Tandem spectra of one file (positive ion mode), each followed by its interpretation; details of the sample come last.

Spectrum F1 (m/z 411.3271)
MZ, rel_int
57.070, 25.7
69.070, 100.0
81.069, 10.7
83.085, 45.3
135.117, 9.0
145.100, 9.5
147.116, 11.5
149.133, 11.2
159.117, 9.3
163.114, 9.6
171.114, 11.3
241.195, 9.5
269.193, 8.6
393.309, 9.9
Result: The ion is C28H43O2+. Class: Steroids and steroid derivatives.
Annotated peaks: 269.193 = C19H25O+; 241.195 = C18H25+; 159.117 = C12H15+; 149.133 = C11H17+; 147.116 = C11H15+; 145.100 = C11H13+; 135.117 = C10H15+; 83.085 = C6H11+; 81.069 = C6H9+; 69.070 = C5H9+; 57.070 = C4H9+

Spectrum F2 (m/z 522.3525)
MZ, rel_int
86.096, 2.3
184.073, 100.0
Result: The ion is C26H53NO7P+. Class: Glycerophospholipids.
Annotated peaks: 184.073 = C5H15NO4P+

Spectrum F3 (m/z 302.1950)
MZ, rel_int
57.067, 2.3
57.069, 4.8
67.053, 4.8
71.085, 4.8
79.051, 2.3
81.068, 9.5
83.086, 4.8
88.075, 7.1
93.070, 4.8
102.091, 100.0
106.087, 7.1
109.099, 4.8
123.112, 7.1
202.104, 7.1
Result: The ion is C15H28NO5+.
Annotated peaks: 109.099 = C8H13+; 106.087 = C4H12NO2+; 102.091 = C5H12NO+; 93.070 = C7H9+; 88.075 = C4H10NO+; 83.086 = C6H11+; 71.085 = C5H11+; 67.053 = C5H7+; 57.069 = C4H9+
Candidates for C15H27NO5 [M+H]+, with the chance of each: CC1(C)CC(OC(=O)CCC(=O)O)CC(C)(C)N1CCO: 0.13; CCON1C(C)(C)CC(OC(=O)CCC(=O)O)CC1(C)C: 0.03; not listed: 0.84

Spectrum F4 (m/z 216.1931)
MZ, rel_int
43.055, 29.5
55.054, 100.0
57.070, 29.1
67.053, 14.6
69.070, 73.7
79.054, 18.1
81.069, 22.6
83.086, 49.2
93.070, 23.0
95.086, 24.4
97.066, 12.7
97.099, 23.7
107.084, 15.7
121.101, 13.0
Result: The ion is C12H26NO2+.
Annotated peaks: 121.101 = C9H13+; 107.084 = C8H11+; 97.099 = C7H13+; 97.066 = C6H9O+; 95.086 = C7H11+; 93.070 = C7H9+; 83.086 = C6H11+; 81.069 = C6H9+; 79.054 = C6H7+; 69.070 = C5H9+; 67.053 = C5H7+; 57.070 = C4H9+; 55.054 = C4H7+; 43.055 = C3H7+

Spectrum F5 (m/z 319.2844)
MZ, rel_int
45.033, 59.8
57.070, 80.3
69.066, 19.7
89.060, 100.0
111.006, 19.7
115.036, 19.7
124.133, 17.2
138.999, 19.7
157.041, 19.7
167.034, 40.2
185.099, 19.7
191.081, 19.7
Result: The ion is C18H39O4+.
Annotated peaks: 57.070 = C4H9+; 45.033 = C2H5O+
Candidates for C18H38O4 [M+H]+, with the chance of each: Triethylene Glycol Monododecyl Ether, CCCCCCCCCCCCOCCOCCOCCO: 0.16; 2-[2-[2-(7-methylundecoxy)ethoxy]ethoxy]ethanol, CCCCC(C)CCCCCCOCCOCCOCCO: 0.04; not listed: 0.80

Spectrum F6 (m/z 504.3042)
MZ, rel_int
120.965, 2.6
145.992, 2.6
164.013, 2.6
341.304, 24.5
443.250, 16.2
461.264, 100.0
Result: Lipid LPE 18:0 (C23H48NO7P, [M+Na]+); chains and positions are not fixed.
Annotated peaks: 461.264 = C21H43NaO7P+; 443.250 = C21H41NaO6P+; 341.304 = C21H41O3+

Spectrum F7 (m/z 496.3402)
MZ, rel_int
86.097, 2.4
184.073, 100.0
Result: The ion is C24H51NO7P+. Class: Glycerophospholipids.

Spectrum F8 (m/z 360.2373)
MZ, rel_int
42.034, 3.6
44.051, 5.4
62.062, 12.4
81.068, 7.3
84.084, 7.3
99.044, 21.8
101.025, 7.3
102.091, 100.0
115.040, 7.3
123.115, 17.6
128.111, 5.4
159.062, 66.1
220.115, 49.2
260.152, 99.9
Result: The ion is C18H34NO6+.
Annotated peaks: 260.152 = C12H22NO5+; 123.115 = C9H15+; 115.040 = C5H7O3+; 102.091 = C5H12NO+; 101.025 = C4H5O3+; 99.044 = C5H7O2+; 81.068 = C6H9+; 44.051 = C2H6N+

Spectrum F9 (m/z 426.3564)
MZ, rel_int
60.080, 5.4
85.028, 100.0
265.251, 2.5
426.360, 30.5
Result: The ion is C25H48NO4+. Class: Fatty Acyls.
Annotated peaks: 426.360 = precursor; 85.028 = C4H5O2+; 60.080 = C3H10N+

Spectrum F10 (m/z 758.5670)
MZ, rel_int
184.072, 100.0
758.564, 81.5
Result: Lipid PC 34:2 (C42H80NO8P, [M+H]+); chains and positions are not fixed.
Annotated peaks: 758.564 = precursor; 184.072 = C5H15NO4P+

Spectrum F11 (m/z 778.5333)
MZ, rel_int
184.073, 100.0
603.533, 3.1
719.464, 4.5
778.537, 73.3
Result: Lipid PC 36:6 (C44H76NO8P, [M+H]+); chains and positions are not fixed.
Annotated peaks: 778.537 = precursor; 719.464 = C41H68O8P+

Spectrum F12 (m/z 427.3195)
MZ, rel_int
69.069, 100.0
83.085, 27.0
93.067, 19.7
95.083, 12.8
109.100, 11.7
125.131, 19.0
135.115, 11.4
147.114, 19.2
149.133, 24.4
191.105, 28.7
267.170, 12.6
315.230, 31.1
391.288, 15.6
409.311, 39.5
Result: The ion is C28H43O3+.
Annotated peaks: 409.311 = C28H41O2+; 315.230 = C21H31O2+; 191.105 = C12H15O2+; 149.133 = C11H17+; 135.115 = C10H15+; 125.131 = C9H17+; 109.100 = C8H13+; 95.083 = C7H11+; 83.085 = C6H11+; 69.069 = C5H9+
